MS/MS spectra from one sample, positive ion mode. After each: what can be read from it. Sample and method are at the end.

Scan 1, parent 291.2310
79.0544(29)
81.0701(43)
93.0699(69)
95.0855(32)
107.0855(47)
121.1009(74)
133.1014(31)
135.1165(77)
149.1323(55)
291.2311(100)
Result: Composition C19H31O2+; not identified further. Class: Fatty Acyls. Retention time: 449 s.
Peak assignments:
- 79.0544 C6H7+
- 81.0701 C6H9+
- 93.0699 C7H9+ loss of C12H22O2
- 95.0855 C7H11+ loss of C12H20O2
- 107.0855 C8H11+ loss of C11H20O2
- 121.1009 C9H13+ loss of C10H18O2
- 133.1014 C10H13+ loss of C9H18O2
- 135.1165 C10H15+ loss of C9H16O2
- 149.1323 C11H17+ loss of C8H14O2
- 291.2311 precursor

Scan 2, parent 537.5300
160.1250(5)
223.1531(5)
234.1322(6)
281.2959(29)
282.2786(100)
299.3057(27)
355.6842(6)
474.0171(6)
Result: Not annotated. Retention time: 441 s.

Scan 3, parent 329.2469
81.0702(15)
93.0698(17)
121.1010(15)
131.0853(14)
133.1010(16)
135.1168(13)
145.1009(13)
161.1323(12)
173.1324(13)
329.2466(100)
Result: Composition C22H33O2+; not identified further. Class: Fatty Acyls. Retention time: 464 s.
Peak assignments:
- 81.0702 C6H9+
- 93.0698 C7H9+
- 121.1010 C9H13+
- 131.0853 C10H11+ loss of C12H22O2
- 133.1010 C10H13+ loss of C12H20O2
- 135.1168 C10H15+ loss of C12H18O2
- 145.1009 C11H13+ loss of C11H20O2
- 161.1323 C12H17+ loss of C10H16O2
- 173.1324 C13H17+ loss of C9H16O2
- 329.2466 precursor

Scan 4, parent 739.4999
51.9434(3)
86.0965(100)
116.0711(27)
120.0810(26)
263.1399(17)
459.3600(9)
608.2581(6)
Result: Likely formula C42H66N4O7 ([M+H]+, ion C42H67N4O7+). Class: Carboxylic acids and derivatives. Retention time: 457 s.
Peak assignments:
- 86.0965 C5H12N+
- 116.0711 C5H10NO2+
- 120.0810 C8H10N+
- 263.1399 C14H19N2O3+
Structure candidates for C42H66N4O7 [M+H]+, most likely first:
- CCCCCC=CCC=CCCCCCCCC(=O)NC(C(=O)NC(C(=O)NC(Cc1ccccc1)C(=O)N1CCCC1C(=O)O)C(C)CC)C(C)O (in silico), p=18%
- not listed, p=82%

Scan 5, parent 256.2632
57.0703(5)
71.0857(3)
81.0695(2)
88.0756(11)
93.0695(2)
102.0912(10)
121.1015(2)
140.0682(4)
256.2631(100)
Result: [M+H]+ of C16H33NO. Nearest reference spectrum Palmitamide, CCCCCCCCCCCCCCCC(N)=O; the fit is partial, so an isomer is as likely. Ambiguous: 4-Dodecylmorpholine fits too. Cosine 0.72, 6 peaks. Retention time: 458 s.
Peak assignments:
- 57.0703 C4H9+ loss of C12H25NO
- 71.0857 C5H11+ loss of C11H23NO
- 81.0695 C6H9+ loss of C10H25NO
- 88.0756 C4H10NO+ loss of C12H24
- 102.0912 C5H12NO+ loss of C11H22
- 121.1015 C9H13+ loss of C7H21NO
- 256.2631 precursor

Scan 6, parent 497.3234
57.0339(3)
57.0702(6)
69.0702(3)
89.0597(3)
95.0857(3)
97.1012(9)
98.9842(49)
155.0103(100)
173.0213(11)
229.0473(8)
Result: Lipid LPG O-18:1 (C24H49O8P, [M+H]+); chains and positions are not fixed. Retention time: 449 s.
Peak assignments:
- 57.0702 C4H9+
- 97.1012 C7H13+
- 98.9842 H4O4P+
- 155.0103 C3H8O5P+
- 173.0213 C3H10O6P+
- 229.0473 C6H14O7P+

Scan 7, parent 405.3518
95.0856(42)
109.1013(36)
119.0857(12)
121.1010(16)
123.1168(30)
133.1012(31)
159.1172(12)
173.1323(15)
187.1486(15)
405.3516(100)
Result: Composition C30H45+; not identified further. Retention time: 457 s.
Peak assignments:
- 95.0856 C7H11+
- 109.1013 C8H13+
- 119.0857 C9H11+
- 121.1010 C9H13+
- 123.1168 C9H15+
- 133.1012 C10H13+
- 159.1172 C12H15+
- 173.1323 C13H17+
- 187.1486 C14H19+
- 405.3516 precursor

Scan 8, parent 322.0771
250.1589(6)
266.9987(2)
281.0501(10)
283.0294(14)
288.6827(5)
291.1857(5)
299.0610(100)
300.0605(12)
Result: Not annotated. Retention time: 455 s.

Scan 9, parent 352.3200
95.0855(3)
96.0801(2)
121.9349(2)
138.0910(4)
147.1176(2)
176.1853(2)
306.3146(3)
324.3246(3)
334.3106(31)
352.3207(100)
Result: Likely formula C22H41NO2 ([M+H]+, ion C22H42NO2+). Retention time: 461 s.
Peak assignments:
- 95.0855 C7H11+
- 96.0801 C6H10N+
- 138.0910 C8H12NO+
- 147.1176 C11H15+
- 306.3146 C21H40N+ loss of CH2O2
- 324.3246 C21H42NO+ loss of CO
- 334.3106 C22H40NO+ loss of H2O
- 352.3207 precursor

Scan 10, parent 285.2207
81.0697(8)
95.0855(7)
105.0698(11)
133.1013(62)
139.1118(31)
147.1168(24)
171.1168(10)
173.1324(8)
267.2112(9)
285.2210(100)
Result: Composition C20H29O+; not identified further. Retention time: 438 s.
Peak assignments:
- 81.0697 C6H9+
- 95.0855 C7H11+ loss of C13H18O
- 105.0698 C8H9+ loss of C12H20O
- 133.1013 C10H13+ loss of C10H16O
- 139.1118 C9H15O+ loss of C11H14
- 147.1168 C11H15+ loss of C9H14O
- 171.1168 C13H15+ loss of C7H14O
- 173.1324 C13H17+ loss of C7H12O
- 267.2112 C20H27+ loss of H2O
- 285.2210 precursor

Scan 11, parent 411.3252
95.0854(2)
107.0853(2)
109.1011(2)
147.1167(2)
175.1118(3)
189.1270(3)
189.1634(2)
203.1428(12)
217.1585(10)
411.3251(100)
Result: Composition C28H43O2+; not identified further. Retention time: 441 s.
Peak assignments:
- 95.0854 C7H11+
- 107.0853 C8H11+
- 109.1011 C8H13+
- 147.1167 C11H15+
- 175.1118 C12H15O+
- 189.1270 C13H17O+
- 189.1634 C14H21+
- 203.1428 C14H19O+
- 217.1585 C15H21O+ loss of C13H22O
- 411.3251 precursor

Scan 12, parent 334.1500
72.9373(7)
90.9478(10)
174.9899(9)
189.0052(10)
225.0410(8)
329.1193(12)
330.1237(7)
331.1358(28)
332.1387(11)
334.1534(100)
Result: Not annotated. Retention time: 451 s.

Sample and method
Source: Mus musculus
Mass spectrometer: Q Exactive
Strain: C57BL/6N
Time: surgery
Sleep: ad libitum
Latitude and longitude as deposited: 42.06 N, 87.67 W
Method: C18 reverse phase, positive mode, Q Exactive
Extract: methanol-water (1:1)
Material: stool
Treatment: BBS (control)
Dataset: ONR Primary - Stool
Keywords: sleep, GNPS, ONR, Stool, Metabolomics
MassIVE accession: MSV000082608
